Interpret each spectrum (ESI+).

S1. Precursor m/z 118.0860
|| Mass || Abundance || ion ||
|| 83.048 || 1 ||  ||
|| 100.076 || 10 || C5H10NO+ ||
|| 101.059 || 21 || C5H9O2+ ||
|| 118.086 || 100 || C5H12NO2+ precursor ||
Assignment: The ion is C5H12NO2+. Confidence 1.00. Retention time: 17 s.

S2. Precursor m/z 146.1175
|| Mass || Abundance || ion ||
|| 84.044 || 4 || C4H6NO+ ||
|| 84.080 || 3 || C5H10N+ ||
|| 86.096 || 3 || C5H12N+ ||
|| 87.044 || 8 || C4H7O2+ ||
|| 99.100 || 1 ||  ||
|| 100.076 || 1 || C5H10NO+ ||
|| 100.112 || 10 || C6H14N+ ||
|| 102.127 || 1 || C6H16N+ ||
|| 116.984 || 1 ||  ||
|| 119.018 || 2 ||  ||
|| 128.107 || 8 || C7H14NO+ ||
|| 130.050 || 5 ||  ||
|| 130.086 || 4 || C6H12NO2+ ||
|| 146.118 || 100 || C7H16NO2+ precursor ||
Assignment: The ion is C7H16NO2+. Confidence 1.00. Retention time: 18 s.

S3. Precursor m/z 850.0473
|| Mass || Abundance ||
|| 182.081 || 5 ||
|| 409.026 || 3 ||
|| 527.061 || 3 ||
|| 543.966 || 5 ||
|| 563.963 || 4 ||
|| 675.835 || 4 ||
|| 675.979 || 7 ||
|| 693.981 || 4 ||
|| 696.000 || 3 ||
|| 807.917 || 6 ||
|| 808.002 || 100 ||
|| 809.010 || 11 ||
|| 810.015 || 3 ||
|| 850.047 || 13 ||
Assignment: Not annotated. Retention time: 35 s.

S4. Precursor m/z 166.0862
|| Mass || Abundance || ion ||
|| 120.080 || 100 || C8H10N+ ||
|| 121.083 || 11 ||  ||
|| 131.050 || 5 || C9H7O+ ||
|| 149.059 || 5 || C9H9O2+ ||
|| 149.078 || 3 ||  ||
|| 166.086 || 78 || C9H12NO2+ precursor ||
Assignment: [M+H]+, C9H11NO2, NC(Cc1ccccc1)C(=O)O, Phenylalanine [level 2] Stereochemistry is not determined. Retention time: 56 s.

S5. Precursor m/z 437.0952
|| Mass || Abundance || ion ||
|| 162.057 || 7 ||  ||
|| 188.036 || 7 ||  ||
|| 223.078 || 7 ||  ||
|| 230.042 || 100 || C10H9NNaO4+ ||
|| 239.073 || 10 ||  ||
|| 241.090 || 14 ||  ||
|| 265.085 || 8 ||  ||
|| 269.081 || 14 || C16H13O4+ ||
|| 297.071 || 7 || C12H13N2O7+ ||
|| 304.122 || 8 ||  ||
|| 335.088 || 7 ||  ||
|| 389.132 || 6 ||  ||
|| 417.112 || 10 ||  ||
|| 435.169 || 14 ||  ||
Assignment: C20H18N2NaO8+; most likely C10H9NO4 as [2M+Na]+. No structure assigned. Another ion of the same compound would help confirm this. Confidence 0.91. Retention time: 127 s.

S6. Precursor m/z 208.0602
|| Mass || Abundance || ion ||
|| 134.060 || 3 ||  ||
|| 144.046 || 5 ||  ||
|| 148.040 || 2 ||  ||
|| 162.055 || 100 || C9H8NO2+ ||
|| 163.058 || 7 ||  ||
|| 190.050 || 33 || C10H8NO3+ ||
|| 191.051 || 2 ||  ||
|| 208.061 || 43 || C10H10NO4+ precursor ||
Assignment: C10H10NO4+; most likely C10H9NO4 as [M+H]+. No structure assigned. Confidence 0.98. Retention time: 127 s.
Structure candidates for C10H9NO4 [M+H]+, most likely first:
  2-(6-hydroxy-2-oxo-1,3-dihydroindol-3-yl)acetic acid, O=C(O)CC1C(=O)Nc2cc(O)ccc21 (0.08)
  2-(7-hydroxy-2-oxo-1,3-dihydroindol-3-yl)acetic acid, O=C(O)CC1C(=O)Nc2c(O)cccc21 (0.07)
  2-(5-hydroxy-2-oxo-1,3-dihydroindol-3-yl)acetic acid, O=C(O)CC1C(=O)Nc2ccc(O)cc21 (in silico) (0.05)
  none of these (0.80)

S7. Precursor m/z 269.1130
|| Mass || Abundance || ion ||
|| 84.080 || 11 || C5H10N+ ||
|| 134.096 || 67 || C9H12N+ ||
|| 135.100 || 11 ||  ||
|| 156.078 || 10 ||  ||
|| 160.075 || 11 ||  ||
|| 161.107 || 39 || C10H13N2+ ||
|| 162.093 || 12 ||  ||
|| 178.086 || 100 || C10H12NO2+ ||
|| 179.091 || 28 ||  ||
|| 197.130 || 11 ||  ||
|| 205.097 || 76 || C11H13N2O2+ ||
|| 206.092 || 11 ||  ||
|| 223.109 || 24 ||  ||
|| 269.111 || 97 || C12H17N2O5+ precursor ||
Assignment: C12H17N2O5+; most likely C12H16N2O5 as [M+H]+. No structure assigned. Likely class: Carboxylic acids and derivatives. Confidence 0.94. Retention time: 127 s.
Structure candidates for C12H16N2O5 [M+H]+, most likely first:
  NC(CCCCn1c(C=O)ccc1C(=O)O)C(=O)O (in silico) (0.18)
  none of these (0.82)

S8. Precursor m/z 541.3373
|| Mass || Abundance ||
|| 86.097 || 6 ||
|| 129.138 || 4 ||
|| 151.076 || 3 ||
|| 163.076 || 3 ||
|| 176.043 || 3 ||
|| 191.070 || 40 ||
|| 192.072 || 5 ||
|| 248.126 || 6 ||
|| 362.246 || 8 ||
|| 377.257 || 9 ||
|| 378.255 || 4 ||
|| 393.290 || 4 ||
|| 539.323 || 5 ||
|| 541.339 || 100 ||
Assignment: Unassigned. Retention time: 138 s.

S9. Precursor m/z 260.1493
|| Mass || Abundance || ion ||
|| 119.085 || 20 || C9H11+ ||
|| 121.063 || 10 ||  ||
|| 130.085 || 13 || C6H12NO2+ ||
|| 133.106 || 21 ||  ||
|| 161.094 || 9 ||  ||
|| 165.090 || 23 || C10H13O2+ ||
|| 179.107 || 57 || C11H15O2+ ||
|| 180.112 || 14 ||  ||
|| 189.085 || 13 ||  ||
|| 197.014 || 9 ||  ||
|| 207.102 || 9 || C12H15O3+ ||
|| 225.112 || 100 || C12H17O4+ ||
|| 243.125 || 30 ||  ||
|| 244.121 || 16 ||  ||
Assignment: The ion is C12H22NO5+. Confidence 0.99. Retention time: 159 s.

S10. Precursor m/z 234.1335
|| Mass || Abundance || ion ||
|| 111.045 || 16 ||  ||
|| 119.034 || 5 || C4H7O4+ ||
|| 123.119 || 6 ||  ||
|| 155.066 || 6 ||  ||
|| 156.073 || 7 ||  ||
|| 158.065 || 9 ||  ||
|| 161.107 || 7 ||  ||
|| 173.078 || 31 ||  ||
|| 177.057 || 9 ||  ||
|| 191.085 || 32 ||  ||
|| 205.097 || 7 ||  ||
|| 207.017 || 8 ||  ||
|| 217.106 || 100 || C10H17O5+ ||
|| 221.043 || 6 ||  ||
Assignment: The ion is C10H20NO5+. Confidence 1.00. Retention time: 167 s.

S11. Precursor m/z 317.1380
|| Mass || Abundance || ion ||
|| 107.049 || 11 || C7H7O+ ||
|| 133.065 || 48 || C9H9O+ ||
|| 134.068 || 6 ||  ||
|| 145.066 || 6 ||  ||
|| 161.061 || 9 ||  ||
|| 179.069 || 6 ||  ||
|| 181.068 || 4 ||  ||
|| 187.072 || 9 ||  ||
|| 205.085 || 17 || C12H13O3+ ||
|| 221.096 || 5 || C16H13O+ ||
|| 239.110 || 11 ||  ||
|| 263.106 || 12 || C18H15O2+ ||
|| 281.117 || 100 || C18H17O3+ ||
|| 282.120 || 17 ||  ||
Assignment: C18H21O5+; most likely C18H20O5 as [M+H]+. No structure assigned. Confidence 0.97. Retention time: 191 s.

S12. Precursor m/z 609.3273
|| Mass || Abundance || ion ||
|| 271.142 || 16 || C13H21NO5+• ||
|| 299.138 || 17 || C17H19N2O3+ ||
|| 343.163 || 19 || C16H25NO7+• ||
|| 344.170 || 22 || C16H26NO7+ ||
|| 359.160 || 74 || C19H23N2O5+ ||
|| 360.168 || 18 || C19H24N2O5+• ||
|| 466.236 || 46 || C28H34O6+• ||
|| 467.238 || 39 ||  ||
|| 468.254 || 22 || C31H34NO3+ ||
|| 484.237 || 18 ||  ||
|| 591.320 || 46 ||  ||
|| 592.326 || 23 ||  ||
|| 607.321 || 34 ||  ||
|| 609.331 || 100 || C33H45N4O7+ precursor ||
Assignment: C33H45N4O7+; most likely C33H44N4O7 as [M+H]+. No structure assigned. Likely class: Tetrapyrroles and derivatives. Confidence 0.94. Retention time: 223 s.

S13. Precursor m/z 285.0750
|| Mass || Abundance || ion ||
|| 152.011 || 2 || C7H4O4+• ||
|| 167.031 || 2 ||  ||
|| 168.058 || 2 || C12H8O+• ||
|| 172.053 || 1 || C11H8O2+• ||
|| 197.057 || 4 ||  ||
|| 214.059 || 1 ||  ||
|| 225.054 || 1 || C14H9O3+ ||
|| 229.085 || 4 || C14H13O3+ ||
|| 242.057 || 11 || C14H10O4+• ||
|| 253.049 || 2 || C15H9O4+ ||
|| 270.052 || 11 || C15H10O5+• ||
|| 270.816 || 1 ||  ||
|| 271.056 || 2 ||  ||
|| 285.076 || 100 || C16H13O5+ precursor ||
Assignment: The ion is C16H13O5+. Confidence 0.99. Retention time: 227 s.
Structure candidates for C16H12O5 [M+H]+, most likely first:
  Prunetin, COc1cc(O)c2c(=O)c(-c3ccc(O)cc3)coc2c1 (0.07)
  Glycitein, COc1cc2c(=O)c(-c3ccc(O)cc3)coc2cc1O (0.04)
  none of these (0.89)

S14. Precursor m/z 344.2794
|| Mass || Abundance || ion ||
|| 94.066 || 13 ||  ||
|| 97.101 || 13 || C7H13+ ||
|| 113.061 || 11 ||  ||
|| 127.111 || 13 || C8H15O+ ||
|| 136.111 || 13 || C9H14N+ ||
|| 241.102 || 11 ||  ||
|| 283.108 || 15 ||  ||
|| 290.248 || 16 || C19H32NO+ ||
|| 301.115 || 13 ||  ||
|| 308.258 || 100 || C19H34NO2+ ||
|| 309.263 || 36 ||  ||
|| 326.268 || 58 || C19H36NO3+ ||
|| 327.271 || 11 ||  ||
|| 344.283 || 14 || C19H38NO4+ precursor ||
Assignment: The ion is C19H38NO4+. Confidence 0.99. Retention time: 241 s.

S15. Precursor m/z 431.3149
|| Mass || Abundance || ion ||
|| 141.089 || 22 ||  ||
|| 145.102 || 9 ||  ||
|| 169.104 || 8 ||  ||
|| 209.153 || 8 || C13H21O2+ ||
|| 221.155 || 16 ||  ||
|| 253.194 || 14 ||  ||
|| 271.207 || 15 ||  ||
|| 395.294 || 100 || C27H39O2+ ||
|| 396.291 || 14 ||  ||
|| 413.306 || 87 || C27H41O3+ ||
|| 414.233 || 8 ||  ||
|| 414.307 || 31 ||  ||
|| 429.262 || 11 ||  ||
|| 431.318 || 50 || C27H43O4+ precursor ||
Assignment: The ion is C27H43O4+. Confidence 1.00. Retention time: 270 s.

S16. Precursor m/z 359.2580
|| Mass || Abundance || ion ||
|| 135.117 || 16 || C10H15+ ||
|| 145.100 || 9 ||  ||
|| 147.117 || 11 || C11H15+ ||
|| 159.117 || 11 || C12H15+ ||
|| 169.101 || 9 || C13H13+ ||
|| 171.119 || 15 ||  ||
|| 213.167 || 15 ||  ||
|| 229.197 || 9 ||  ||
|| 281.229 || 12 ||  ||
|| 341.248 || 100 || C23H33O2+ ||
|| 342.250 || 39 ||  ||
|| 344.269 || 12 ||  ||
|| 357.276 || 27 ||  ||
|| 359.259 || 35 || C23H35O3+ precursor ||
Assignment: The ion is C23H35O3+. Likely class: Steroids and steroid derivatives. May be an in-source fragment. Confidence 1.00. Retention time: 305 s.

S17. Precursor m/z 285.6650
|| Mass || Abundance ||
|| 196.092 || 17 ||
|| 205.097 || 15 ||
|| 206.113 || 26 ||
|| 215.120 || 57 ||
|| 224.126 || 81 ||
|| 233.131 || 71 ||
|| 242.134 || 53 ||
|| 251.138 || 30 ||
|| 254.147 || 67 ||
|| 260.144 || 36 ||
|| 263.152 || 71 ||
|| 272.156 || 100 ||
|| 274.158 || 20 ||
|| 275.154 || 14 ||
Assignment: Not annotated. Retention time: 313 s.

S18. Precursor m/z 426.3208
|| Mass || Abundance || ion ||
|| 133.103 || 5 ||  ||
|| 147.117 || 7 || C11H15+ ||
|| 159.115 || 5 ||  ||
|| 161.134 || 6 ||  ||
|| 213.163 || 5 || C16H21+ ||
|| 245.154 || 7 ||  ||
|| 247.167 || 7 ||  ||
|| 337.254 || 6 ||  ||
|| 355.262 || 60 || C24H35O2+ ||
|| 356.270 || 14 || C24H36O2+• ||
|| 373.274 || 100 || C24H37O3+ ||
|| 374.277 || 20 ||  ||
|| 391.284 || 12 || C24H39O4+ ||
|| 426.321 || 16 || C24H44NO5+ precursor ||
Assignment: [M+NH4]+ of C24H40O5: cholic acid, CC(CCC(=O)O)C1CCC2C3C(O)CC4CC(O)CCC4(C)C3CC(O)C12C, or an isomer much like it. Likely class: Steroids and steroid derivatives. Confidence 0.92. Retention time: 334 s.
Structure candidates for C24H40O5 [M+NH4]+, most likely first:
  cholic acid, CC(CCC(=O)O)C1CCC2C3C(O)CC4CC(O)CCC4(C)C3CC(O)C12C (0.36)
  Muricholic acid, CC(CCC(=O)O)C1CCC2C3C(O)C(O)C4CC(O)CCC4(C)C3CCC12C (0.16)
  1,3,12-Trihydroxycholan-24-oic acid, CC(CCC(=O)O)C1CCC2C3CCC4CC(O)CC(O)C4(C)C3CC(O)C12C (0.05)
  avicholic acid, CC(CCC(=O)O)C1C(O)CC2C3C(O)CC4CC(O)CCC4(C)C3CCC21C (0.04)
  6a,12a-Dihydroxylithocholic acid, CC(CCC(=O)O)C1CCC2C3CC(O)C4CC(O)CCC4(C)C3CC(O)C12C (0.04)
  none of these (0.35)

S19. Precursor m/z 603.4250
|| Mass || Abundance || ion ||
|| 85.027 || 13 ||  ||
|| 129.055 || 44 || C6H9O3+ ||
|| 147.063 || 30 ||  ||
|| 149.132 || 9 || C11H17+ ||
|| 175.152 || 10 ||  ||
|| 193.156 || 8 ||  ||
|| 391.348 || 8 ||  ||
|| 423.357 || 9 ||  ||
|| 439.360 || 16 ||  ||
|| 457.368 || 100 || C30H49O3+ ||
|| 458.370 || 16 ||  ||
|| 586.381 || 9 ||  ||
|| 600.438 || 8 ||  ||
|| 601.317 || 14 ||  ||
Assignment: The ion is C36H59O7+. Confidence 0.98. Retention time: 355 s.

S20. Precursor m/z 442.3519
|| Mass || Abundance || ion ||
|| 85.028 || 10 || C4H5O2+ ||
|| 86.028 || 1 ||  ||
|| 110.106 || 1 ||  ||
|| 121.103 || 1 ||  ||
|| 144.103 || 1 ||  ||
|| 149.133 || 1 || C11H17+ ||
|| 175.149 || 1 || C13H19+ ||
|| 203.180 || 1 || C15H23+ ||
|| 263.232 || 2 ||  ||
|| 369.251 || 1 ||  ||
|| 369.286 || 1 ||  ||
|| 387.288 || 2 ||  ||
|| 440.327 || 1 ||  ||
|| 442.353 || 100 || C25H48NO5+ precursor ||
Assignment: CAR 18:1;O, C25H47NO5, [M+H]+; acylcarnitine by its class-specific fragments. Only the carbons, unsaturation and extra oxygens of the chain are known. Retention time: 362 s.

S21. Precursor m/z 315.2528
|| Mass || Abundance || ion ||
|| 81.070 || 13 || C6H9+ ||
|| 95.086 || 16 || C7H11+ ||
|| 109.101 || 13 || C8H13+ ||
|| 121.101 || 9 || C9H13+ ||
|| 123.116 || 12 || C9H15+ ||
|| 135.118 || 8 ||  ||
|| 137.132 || 12 || C10H17+ ||
|| 173.117 || 14 ||  ||
|| 243.211 || 8 || C18H27+ ||
|| 261.221 || 22 || C18H29O+ ||
|| 279.231 || 100 || C18H31O2+ ||
|| 280.234 || 20 ||  ||
|| 297.243 || 39 || C18H33O3+ ||
|| 315.252 || 11 || C18H35O4+ precursor ||
Assignment: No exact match. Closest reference: 3a,4b,7a-trihydroxy-5b-cholanoic acid, CC(CCC(=O)O)C1CCC2C3C(O)CC4C(O)C(O)CCC4(C)C3CCC12C ([M+H-H2O]+ 391.2843), shifted by -76.0313 (-C6H4). 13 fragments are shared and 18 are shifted. Ion formula C18H35O4+. The formula is firmer than the structure. Retention time: 365 s.

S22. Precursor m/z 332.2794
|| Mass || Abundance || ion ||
|| 81.068 || 26 ||  ||
|| 95.086 || 16 || C7H11+ ||
|| 109.097 || 9 ||  ||
|| 121.104 || 12 ||  ||
|| 123.117 || 11 || C9H15+ ||
|| 137.131 || 13 ||  ||
|| 161.130 || 14 ||  ||
|| 173.118 || 9 || C9H17O3+ ||
|| 179.147 || 10 ||  ||
|| 261.221 || 23 || C18H29O+ ||
|| 279.232 || 100 || C18H31O2+ ||
|| 280.236 || 23 ||  ||
|| 297.243 || 48 || C18H33O3+ ||
|| 315.246 || 11 ||  ||
Assignment: The ion is C18H38NO4+. Another ion of the same compound would help confirm this. Confidence 0.94. Retention time: 366 s.

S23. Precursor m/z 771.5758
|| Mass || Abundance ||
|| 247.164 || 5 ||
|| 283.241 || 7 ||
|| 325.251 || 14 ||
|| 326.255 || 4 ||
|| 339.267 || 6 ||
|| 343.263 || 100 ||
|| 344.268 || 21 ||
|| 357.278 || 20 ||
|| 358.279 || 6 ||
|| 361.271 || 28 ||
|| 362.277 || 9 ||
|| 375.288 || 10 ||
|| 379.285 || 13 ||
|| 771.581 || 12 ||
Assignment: Unassigned. Retention time: 368 s.

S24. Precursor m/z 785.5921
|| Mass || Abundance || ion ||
|| 133.101 || 2 ||  ||
|| 135.117 || 4 || C10H15+ ||
|| 209.158 || 2 ||  ||
|| 235.169 || 2 ||  ||
|| 243.207 || 2 ||  ||
|| 247.166 || 3 ||  ||
|| 339.266 || 16 ||  ||
|| 340.275 || 3 ||  ||
|| 355.263 || 2 ||  ||
|| 357.279 || 100 || C24H37O2+ ||
|| 358.283 || 19 ||  ||
|| 375.289 || 36 || C24H39O3+ ||
|| 376.292 || 8 ||  ||
|| 393.288 || 3 ||  ||
Assignment: The ion is C48H81O8+. Likely class: Steroids and steroid derivatives. Confidence 1.00. Retention time: 369 s.

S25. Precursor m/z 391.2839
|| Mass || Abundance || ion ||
|| 145.101 || 16 || C11H13+ ||
|| 147.117 || 7 ||  ||
|| 159.118 || 8 ||  ||
|| 199.149 || 8 || C15H19+ ||
|| 201.162 || 6 ||  ||
|| 215.180 || 6 ||  ||
|| 309.257 || 64 || C23H33+ ||
|| 310.263 || 14 ||  ||
|| 337.254 || 14 ||  ||
|| 355.263 || 75 || C24H35O2+ ||
|| 356.266 || 22 ||  ||
|| 373.275 || 100 ||  ||
|| 374.276 || 27 ||  ||
|| 391.283 || 40 || C24H39O4+ precursor ||
Assignment: [M+H]+ of 12-Ketolithocholic acid (C24H38O4); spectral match. CC(CCC(=O)O)C1CCC2C3CCC4CC(O)CCC4(C)C3CC(=O)C12C Regioisomers cannot be ruled out by MS2. (Lipids and lipid-like molecules > Steroids and steroid derivatives). Retention time: 375 s.

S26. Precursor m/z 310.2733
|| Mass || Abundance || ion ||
|| 81.071 || 22 || C6H9+ ||
|| 93.068 || 9 ||  ||
|| 95.086 || 9 || C7H11+ ||
|| 109.101 || 8 || C8H13+ ||
|| 123.121 || 10 ||  ||
|| 159.118 || 9 ||  ||
|| 179.176 || 16 ||  ||
|| 203.180 || 12 ||  ||
|| 245.225 || 8 || C18H29+ ||
|| 274.087 || 13 ||  ||
|| 275.260 || 9 ||  ||
|| 292.264 || 100 || C19H34NO+ ||
|| 293.265 || 12 ||  ||
|| 310.274 || 64 || C19H36NO2+ precursor ||
Assignment: The ion is C19H36NO2+. Confidence 0.90. Retention time: 391 s.

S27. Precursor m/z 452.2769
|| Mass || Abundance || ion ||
|| 104.106 || 9 || C5H14NO+ ||
|| 135.115 || 9 ||  ||
|| 159.118 || 10 ||  ||
|| 184.072 || 10 ||  ||
|| 187.147 || 9 ||  ||
|| 201.165 || 8 ||  ||
|| 217.082 || 8 ||  ||
|| 282.278 || 9 || C18H36NO+ ||
|| 311.257 || 100 || C19H35O3+ ||
|| 312.264 || 28 ||  ||
|| 313.266 || 7 ||  ||
|| 391.229 || 12 ||  ||
|| 434.271 || 9 ||  ||
|| 452.277 || 78 || C21H43NO7P+ precursor ||
Assignment: The ion is C21H43NO7P+. Likely class: Glycerophospholipids. Confidence 0.98. Retention time: 411 s.

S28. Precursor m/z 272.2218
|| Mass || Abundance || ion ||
|| 85.098 || 8 ||  ||
|| 90.054 || 100 || C3H8NO2+ ||
|| 95.086 || 14 || C7H11+ ||
|| 97.066 || 8 || C6H9O+ ||
|| 97.100 || 7 || C7H13+ ||
|| 129.092 || 9 ||  ||
|| 159.118 || 7 || C12H15+ ||
|| 171.144 || 8 ||  ||
|| 184.062 || 8 ||  ||
|| 219.213 || 9 ||  ||
|| 237.232 || 16 ||  ||
|| 255.227 || 13 ||  ||
|| 263.010 || 8 ||  ||
|| 272.223 || 23 || C15H30NO3+ precursor ||
Assignment: C15H30NO3+; most likely C15H29NO3 as [M+H]+. No structure assigned. Likely class: Carboxylic acids and derivatives. Confidence 0.93. Retention time: 436 s.
Structure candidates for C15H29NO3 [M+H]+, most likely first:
  N-Dodecanoyl-N-methylglycine, CCCCCCCCCCCC(=O)N(C)CC(=O)O (0.19)
  2-(dodecanoylamino)propanoic acid, CCCCCCCCCCCC(=O)NC(C)C(=O)O (0.09)
  3-(dodecanoylamino)propanoic acid, CCCCCCCCCCCC(=O)NCCC(=O)O (0.03)
  none of these (0.69)

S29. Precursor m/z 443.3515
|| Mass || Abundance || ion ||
|| 109.101 || 14 || C8H13+ ||
|| 133.099 || 19 ||  ||
|| 135.120 || 11 ||  ||
|| 147.119 || 11 ||  ||
|| 149.131 || 22 || C11H17+ ||
|| 161.136 || 15 ||  ||
|| 163.111 || 11 || C11H15O+ ||
|| 173.130 || 19 ||  ||
|| 203.179 || 19 || C15H23+ ||
|| 249.185 || 54 || C16H25O2+ ||
|| 261.214 || 14 ||  ||
|| 425.342 || 100 || C29H45O2+ ||
|| 426.340 || 37 ||  ||
|| 443.351 || 34 || C29H47O3+ precursor ||
Assignment: The ion is C29H47O3+. Confidence 1.00. Retention time: 451 s.

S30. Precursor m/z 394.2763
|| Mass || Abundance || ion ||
|| 81.069 || 65 || C6H9+ ||
|| 95.086 || 34 || C7H11+ ||
|| 107.086 || 22 || C8H11+ ||
|| 109.100 || 26 || C8H13+ ||
|| 121.101 || 47 || C9H13+ ||
|| 122.028 || 70 || C3H8NO2S+ ||
|| 123.116 || 27 || C9H15+ ||
|| 135.116 || 34 || C10H15+ ||
|| 137.132 || 23 || C10H17+ ||
|| 149.132 || 44 || C11H17+ ||
|| 217.195 || 25 || C16H25+ ||
|| 218.199 || 22 ||  ||
|| 273.253 || 65 ||  ||
|| 394.271 || 100 ||  ||
Assignment: C23H40NO2S+; most likely C23H39NO2S as [M+H]+. No structure assigned. Likely class: Prenol lipids. Confidence 0.95. Retention time: 456 s.
Structure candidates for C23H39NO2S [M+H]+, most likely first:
  S-geranylgeranyl-cysteine, CC(C)=CCCC(C)=CCCC(C)=CCCC(C)=CCSCC(N)C(=O)O (0.29)
  CC(C)=CCCC(C)=CCC(C=C(C)CCC=C(C)C)SCC(N)C(=O)O (0.06)
  CC(C)=CCCC(C)=CCCC(C)=CCCC(C)=CCNC(CS)C(=O)O (0.06)
  none of these (0.59)

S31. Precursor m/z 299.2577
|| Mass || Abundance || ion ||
|| 79.055 || 23 || C6H7+ ||
|| 81.069 || 44 || C6H9+ ||
|| 95.085 || 26 || C7H11+ ||
|| 97.102 || 46 || C7H13+ ||
|| 111.115 || 29 ||  ||
|| 121.100 || 23 || C9H13+ ||
|| 123.115 || 23 ||  ||
|| 125.133 || 26 || C9H17+ ||
|| 149.132 || 35 || C11H17+ ||
|| 165.125 || 36 ||  ||
|| 169.121 || 25 || C10H17O2+ ||
|| 263.238 || 29 || C18H31O+ ||
|| 281.247 || 100 || C18H33O2+ ||
|| 283.239 || 38 ||  ||
Assignment: The ion is C18H35O3+. Confidence 1.00. Retention time: 463 s.

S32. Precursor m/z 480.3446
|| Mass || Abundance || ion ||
|| 86.097 || 3 || C5H12N+ ||
|| 104.107 || 27 || C5H14NO+ ||
|| 124.999 || 14 || C2H6O4P+ ||
|| 166.062 || 4 || C5H13NO3P+ ||
|| 181.025 || 9 || C5H10O5P+ ||
|| 184.073 || 38 || C5H15NO4P+ ||
|| 185.077 || 5 ||  ||
|| 240.098 || 6 ||  ||
|| 311.259 || 4 || C19H35O3+ ||
|| 313.274 || 3 || C19H37O3+ ||
|| 339.286 || 3 ||  ||
|| 425.347 || 3 ||  ||
|| 477.252 || 2 ||  ||
|| 480.344 || 100 || C24H51NO6P+ precursor ||
Assignment: C24H51NO6P+; most likely C24H50NO6P as [M+H]+. No structure assigned. Likely class: Glycerophospholipids. Confidence 0.96. Retention time: 465 s.

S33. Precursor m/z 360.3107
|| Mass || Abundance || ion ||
|| 81.070 || 38 || C6H9+ ||
|| 95.086 || 43 || C7H11+ ||
|| 97.102 || 27 || C7H13+ ||
|| 109.101 || 55 || C8H13+ ||
|| 123.117 || 51 || C9H15+ ||
|| 135.116 || 20 || C10H15+ ||
|| 173.119 || 35 ||  ||
|| 201.148 || 34 || C11H21O3+ ||
|| 261.222 || 59 || C18H29O+ ||
|| 279.231 || 100 || C18H31O2+ ||
|| 297.245 || 25 ||  ||
|| 307.262 || 37 || C20H35O2+ ||
|| 325.274 || 80 || C20H37O3+ ||
|| 343.284 || 23 || C20H39O4+ ||
Assignment: C20H42NO4+; most likely C20H38O4 as [M+NH4]+. No structure assigned. Confidence 0.91. Retention time: 472 s.

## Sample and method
Organism: Mus musculus
MS platform: maXis
Title: CalTech murine model autism study
Accession: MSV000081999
